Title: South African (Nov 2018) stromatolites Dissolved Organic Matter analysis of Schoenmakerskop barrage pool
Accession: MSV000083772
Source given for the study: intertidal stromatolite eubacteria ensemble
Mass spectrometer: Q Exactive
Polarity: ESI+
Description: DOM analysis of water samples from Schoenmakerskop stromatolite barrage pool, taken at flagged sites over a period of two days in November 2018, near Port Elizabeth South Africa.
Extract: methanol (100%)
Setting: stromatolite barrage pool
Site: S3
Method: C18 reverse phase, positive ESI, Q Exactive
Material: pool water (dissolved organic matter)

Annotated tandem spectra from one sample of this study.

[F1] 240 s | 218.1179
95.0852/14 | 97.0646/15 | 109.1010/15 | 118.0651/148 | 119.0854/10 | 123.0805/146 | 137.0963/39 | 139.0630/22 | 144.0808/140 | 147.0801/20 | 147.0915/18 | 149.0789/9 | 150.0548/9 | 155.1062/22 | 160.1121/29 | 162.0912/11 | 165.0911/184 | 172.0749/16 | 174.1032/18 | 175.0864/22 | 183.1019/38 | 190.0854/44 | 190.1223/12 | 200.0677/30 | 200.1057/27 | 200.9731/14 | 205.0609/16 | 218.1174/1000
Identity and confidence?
The ion is C13H16NO2+.
Peak formulas, by exact mass: 95.0852 C7H11+ (loss of C6H5NO2) | 97.0646 C6H9O+ (loss of C7H7NO) | 109.1010 C8H13+ (loss of C5H3NO2) | 118.0651 C8H8N+ (loss of C5H8O2) | 119.0854 C9H11+ (loss of C4H5NO2) | 137.0963 C9H13O+ (loss of C4H3NO) | 139.0630 C7H9NO2+• | 144.0808 C10H10N+ (loss of C3H6O2) | 147.0801 C10H11O+ (loss of C3H5NO) | 150.0548 C8H8NO2+ (loss of C5H8) | 160.1121 C11H14N+ (loss of C2H2O2) | 162.0912 C10H12NO+ (loss of C3H4O) | 165.0911 C10H13O2+ (loss of C3H3N) | 172.0749 C11H10NO+ (loss of C2H6O) | 190.0854 C11H12NO2+ (loss of C2H4) | 190.1223 C12H16NO+ (loss of CO) | 218.1174 precursor

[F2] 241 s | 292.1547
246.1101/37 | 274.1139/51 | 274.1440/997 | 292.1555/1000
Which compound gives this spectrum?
Likely formula C16H21NO4 ([M+H]+, ion C16H22NO4+).
Candidates for C16H21NO4 [M+H]+, with the chance of each: O=C1CC2CC3C(=O)C4(O)N5CCCC13C4(C2)C(O)CC5: 9% | O=C1C=C2C(O)(CCCN3CCC4=CCC(O)CC423)CO1: 9% | other: 82%
Peak formulas, by exact mass: 274.1440 C16H20NO3+ (loss of H2O) | 292.1555 precursor

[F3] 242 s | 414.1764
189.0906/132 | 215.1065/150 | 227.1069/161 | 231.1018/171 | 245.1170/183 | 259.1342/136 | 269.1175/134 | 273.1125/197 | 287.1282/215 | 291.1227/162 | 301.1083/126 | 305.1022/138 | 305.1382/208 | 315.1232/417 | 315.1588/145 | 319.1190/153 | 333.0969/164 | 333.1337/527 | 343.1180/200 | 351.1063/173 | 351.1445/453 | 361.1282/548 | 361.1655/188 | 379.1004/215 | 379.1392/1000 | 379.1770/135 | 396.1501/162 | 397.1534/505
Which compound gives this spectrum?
Likely formula C19H24O9 ([M+NH4]+, ion C19H28NO9+).
Peak formulas, by exact mass: 189.0906 C12H13O2+ | 215.1065 C14H15O2+ (loss of C5H13NO7) | 227.1069 C15H15O2+ (loss of C4H13NO7) | 231.1018 C14H15O3+ (loss of C5H13NO6) | 245.1170 C15H17O3+ (loss of C4H11NO6) | 269.1175 C17H17O3+ (loss of C2H11NO6) | 273.1125 C16H17O4+ (loss of C3H11NO5) | 287.1282 C17H19O4+ (loss of C2H9NO5) | 291.1227 C16H19O5+ (loss of C3H9NO4) | 305.1022 C16H17O6+ (loss of C3H11NO3) | 305.1382 C17H21O5+ (loss of C2H7NO4) | 315.1232 C18H19O5+ (loss of CH9NO4) | 333.0969 C17H17O7+ (loss of C2H11NO2) | 333.1337 C18H21O6+ (loss of CH7NO3) | 343.1180 C19H19O6+ (loss of H9NO3) | 351.1063 C17H19O8+ (loss of C2H9NO) | 351.1445 C18H23O7+ (loss of CH5NO2) | 361.1282 C19H21O7+ (loss of 2 H2O + NH3) | 379.1392 C19H23O8+ (loss of H2O + NH3)

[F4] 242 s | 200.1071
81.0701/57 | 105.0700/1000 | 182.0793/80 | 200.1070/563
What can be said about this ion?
The ion is C13H14NO+.
Peak formulas, by exact mass: 81.0701 C6H9+ (loss of C7H5NO) | 105.0700 C8H9+ (loss of C5H5NO) | 200.1070 precursor

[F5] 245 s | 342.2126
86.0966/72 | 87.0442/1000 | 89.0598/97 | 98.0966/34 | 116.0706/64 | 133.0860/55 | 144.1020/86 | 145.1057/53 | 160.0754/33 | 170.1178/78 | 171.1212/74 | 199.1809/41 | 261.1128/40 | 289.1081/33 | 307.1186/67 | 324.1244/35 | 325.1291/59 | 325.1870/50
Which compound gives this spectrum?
Likely formula C14H28O8 ([M+NH4]+, ion C14H32NO8+).
Candidates for C14H28O8 [M+NH4]+, with the chance of each: formylmethyl hexaethylene glycol, O=CCOCCOCCOCCOCCOCCOCCO: 10% | CC(=O)OCCOCCOCCOCCOCCOCCO (in silico): 3% | other: 87%
Peak formulas, by exact mass: 87.0442 C4H7O2+ | 89.0598 C4H9O2+ | 170.1178 C9H16NO2+ (loss of C5H16O6)

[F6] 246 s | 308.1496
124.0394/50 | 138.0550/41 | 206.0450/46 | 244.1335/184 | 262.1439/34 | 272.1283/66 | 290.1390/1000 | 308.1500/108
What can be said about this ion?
Likely formula C16H21NO5 ([M+H]+, ion C16H22NO5+).
Peak formulas, by exact mass: 124.0394 C6H6NO2+ (loss of C10H16O3) | 138.0550 C7H8NO2+ (loss of C9H14O3) | 206.0450 C10H8NO4+ (loss of C6H14O) | 244.1335 C15H18NO2+ (loss of CH2O2 + H2O) | 272.1283 C16H18NO3+ (loss of 2 H2O) | 290.1390 C16H20NO4+ (loss of H2O) | 308.1500 precursor

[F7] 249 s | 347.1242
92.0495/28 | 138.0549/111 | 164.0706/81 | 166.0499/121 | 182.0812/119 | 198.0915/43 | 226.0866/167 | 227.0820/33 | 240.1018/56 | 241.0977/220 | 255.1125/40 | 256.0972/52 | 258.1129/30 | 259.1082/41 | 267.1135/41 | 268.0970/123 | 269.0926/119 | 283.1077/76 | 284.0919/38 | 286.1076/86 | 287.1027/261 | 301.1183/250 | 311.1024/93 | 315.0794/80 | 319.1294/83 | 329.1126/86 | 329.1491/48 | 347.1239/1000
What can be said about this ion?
Likely formula C17H18N2O6 ([M+H]+, ion C17H19N2O6+).
Peak formulas, by exact mass: 92.0495 C6H6N+ | 138.0549 C7H8NO2+ | 164.0706 C9H10NO2+ (loss of C8H9NO4) | 166.0499 C8H8NO3+ (loss of C9H11NO3) | 182.0812 C9H12NO3+ (loss of C8H7NO3) | 198.0915 C13H12NO+ (loss of C4H7NO5) | 226.0866 C14H12NO2+ (loss of C3H7NO4) | 227.0820 C13H11N2O2+ (loss of C4H8O4) | 240.1018 C15H14NO2+ (loss of C2H5NO4) | 241.0977 C14H13N2O2+ (loss of C3H6O4) | 255.1125 C15H15N2O2+ (loss of C2H4O4) | 256.0972 C15H14NO3+ (loss of C2H5NO3) | 258.1129 C15H16NO3+ (loss of C2H3NO3) | 259.1082 C14H15N2O3+ (loss of C3H4O3) | 267.1135 C16H15N2O2+ (loss of CH4O4) | 268.0970 C16H14NO3+ (loss of CH5NO3) | 269.0926 C15H13N2O3+ (loss of C2H6O3) | 283.1077 C16H15N2O3+ (loss of CH2O2 + H2O) | 284.0919 C16H14NO4+ (loss of CH5NO2) | 286.1076 C16H16NO4+ (loss of CH3NO2) | 287.1027 C15H15N2O4+ (loss of C2H4O2) | 301.1183 C16H17N2O4+ (loss of CH2O2) | 311.1024 C17H15N2O4+ (loss of 2 H2O) | 319.1294 C16H19N2O5+ (loss of CO) | 329.1126 C17H17N2O5+ (loss of H2O) | 347.1239 precursor

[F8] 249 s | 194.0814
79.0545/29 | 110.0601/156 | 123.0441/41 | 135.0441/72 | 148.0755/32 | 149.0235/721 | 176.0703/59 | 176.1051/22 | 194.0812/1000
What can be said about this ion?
Likely formula C10H11NO3 ([M+H]+, ion C10H12NO3+).
Peak formulas, by exact mass: 110.0601 C6H8NO+ (loss of C4H4O2) | 123.0441 C7H7O2+ (loss of C3H5NO) | 135.0441 C8H7O2+ (loss of C2H5NO) | 148.0755 C9H10NO+ (loss of CH2O2) | 149.0235 C8H5O3+ (loss of C2H7N) | 176.0703 C10H10NO2+ (loss of H2O) | 194.0812 precursor
